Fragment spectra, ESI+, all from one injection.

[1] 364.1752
186.0397 999 C7H8NO5+
126.0185 753 C5H4NO3+
364.1752 689 C19H26NO6+ precursor
300.1593 304 C18H22NO3+ (CH2O2 + H2O lost)
161.1324 270 C12H17+
346.1650 246 C19H24NO5+ (H2O lost)
290.1749 241 C17H24NO3+ (C2H2O3 lost)
328.1542 214 C19H22NO4+ (2 H2O lost)
187.1117 187 C13H15O+
318.1701 185 C18H24NO4+ (CH2O2 lost)
Interpretation: Likely formula C19H25NO6 ([M+H]+, ion C19H26NO6+). RT 3.6 min.

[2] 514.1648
452.1649 999 C22H20F2N7O2+ (CH2O3 lost)
496.1553 619 C23H20F2N7O4+ (H2O lost)
258.0918 539
514.1646 273 C23H22F2N7O5+ precursor
478.1441 257 C23H18F2N7O3+ (2 H2O lost)
470.1750 176 C22H22F2N7O3+ (CO2 lost)
453.1672 147
450.1490 146 C22H18F2N7O2+ (CH2O2 + H2O lost)
434.1540 103 C22H18F2N7O+ (CH4O4 lost)
495.2318 86
Interpretation: Ion C23H22F2N7O5+; neutral C23H21F2N7O5, RDBE 16; structure open. RT 3.9 min.

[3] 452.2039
452.2039 999 C24H31NNaO6+ precursor
408.1778 235 C22H27NNaO5+ (C2H4O lost)
283.1668 43 C17H24NaO2+
409.1810 38
434.1910 33
210.0375 24 C7H9NNaO5+
95.0856 21 C7H11+
435.1926 18
81.0699 18 C6H9+
107.0855 17 C8H11+
Interpretation: Likely formula C24H31NO6 ([M+Na]+, ion C24H31NNaO6+). RT 4.5 min.

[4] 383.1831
383.1825 999 C21H28NaO5+ precursor
243.1356 284 C14H20NaO2+
198.1125 148
163.0365 124 C7H8NaO3+
188.0555 56
153.0910 53 C9H13O2+
95.0855 51 C7H11+
154.0499 51
250.1076 42
226.1073 42
Interpretation: Likely formula C21H28O5 ([M+Na]+, ion C21H28NaO5+). RT 4.7 min.

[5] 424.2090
424.2085 999 C23H31NNaO5+ precursor
380.1829 213 C21H27NNaO4+ (C2H4O lost)
210.0373 94 C7H9NNaO5+
383.1828 83 C21H28NaO5+ (C2H3N lost)
407.2574 68
381.1866 31
255.1723 27 C16H24NaO+
210.1125 26 C11H16NO3+
283.1698 25 C19H23O2+
123.0822 23
Interpretation: Likely formula C23H31NO5 ([M+Na]+, ion C23H31NNaO5+). Another ion of the same compound would help confirm this. RT 4.7 min.

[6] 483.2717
483.2702 999 C27H40NaO6+ precursor
465.2601 58 C27H38NaO5+ (H2O lost)
221.0784 19 C10H14NaO4+
466.2653 10
222.0859 7
95.0855 6 C7H11+
81.0699 5 C6H9+
438.2234 5
Interpretation: Likely formula C27H40O6 ([M+Na]+, ion C27H40NaO6+). RT 5.5 min.
Structure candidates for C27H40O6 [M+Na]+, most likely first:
- Lucidenic acid N, CC(CCC(=O)O)C1CC(=O)C2(C)C3=C(C(=O)CC12C)C1(C)CCC(O)C(C)(C)C1CC3O 12%
- other 88%

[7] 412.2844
271.2056 999 C19H27O+
214.1073 934
182.1176 686 C10H16NO2+
253.1950 667 C19H25+
412.2861 552 C26H38NO3+ precursor
312.2894 503
255.2318 307 C16H31O2+
394.2739 241 C26H36NO2+ (H2O lost)
157.1011 231 C12H13+
84.0808 173 C5H10N+
Interpretation: Ion formula C26H38NO3+; adduct and structure open. Likely class: Prenol lipids. RT 6.6 min.

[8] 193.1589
193.1589 999 C13H21O+ precursor
175.1483 698 C13H19+ (H2O lost)
95.0856 322 C7H11+ (C6H10O lost)
133.1013 246 C10H13+ (C3H8O lost)
119.0856 203 C9H11+ (C4H10O lost)
81.0699 200 C6H9+
109.1013 176 C8H13+ (C5H8O lost)
93.0700 154 C7H9+
149.1326 149 C11H17+ (C2H4O lost)
107.0856 133 C8H11+ (C5H10O lost)
Interpretation: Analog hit: 12-Hydroxy lauric acid | O=C(O)CCCCCCCCCCCO | [M+H-2H2O]+ | delta +12.0000 | +C. Ion formula C13H21O+. The link is tentative. RT 8.5 min.

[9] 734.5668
184.0734 999 C5H15NO4P+
81.0699 170 C6H9+
257.2263 106 C19H29+
280.2635 103 C18H34NO+
95.0855 89 C7H11+
86.0964 83 C5H12N+
274.2531 57 C19H32N+
554.4929 52 C37H64NO2+
109.1012 48 C8H13+
67.0544 41 C5H7+
Interpretation: Level 3: PC 32:0 | C40H80NO8P | [M+H]+. RT 9.7 min.

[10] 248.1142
161.0822 999 C8H9N4+ (C3H5NO2 lost)
179.0928 860 C8H11N4O+ (C3H3NO lost)
137.0823 543 C6H9N4+
220.1193 264 C10H14N5O+ (CO lost)
124.0869 210 C6H10N3+
207.0874 125 C9H11N4O2+ (C2H3N lost)
165.0776 107 C7H9N4O+ (C4H5NO lost)
202.1089 107 C10H12N5+ (CH2O2 lost)
109.1015 56 C8H13+
95.0857 55 C7H11+
Interpretation: Best ion formula, uncertain: C11H14N5O2+. RT 11.9 min.

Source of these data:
Organism: Alternaria
Mass spectrometer: Q Exactive
Study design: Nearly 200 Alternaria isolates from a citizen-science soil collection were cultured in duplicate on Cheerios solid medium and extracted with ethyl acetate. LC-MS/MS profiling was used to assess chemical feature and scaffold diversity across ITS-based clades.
Time: 3 weeks
Method: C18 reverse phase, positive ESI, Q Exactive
Extract: ethyl acetate
Material: fungal culture extract
Study: Chemical and Genetic Fungal Diversity
Tags: LCMS, ALTERNARIA
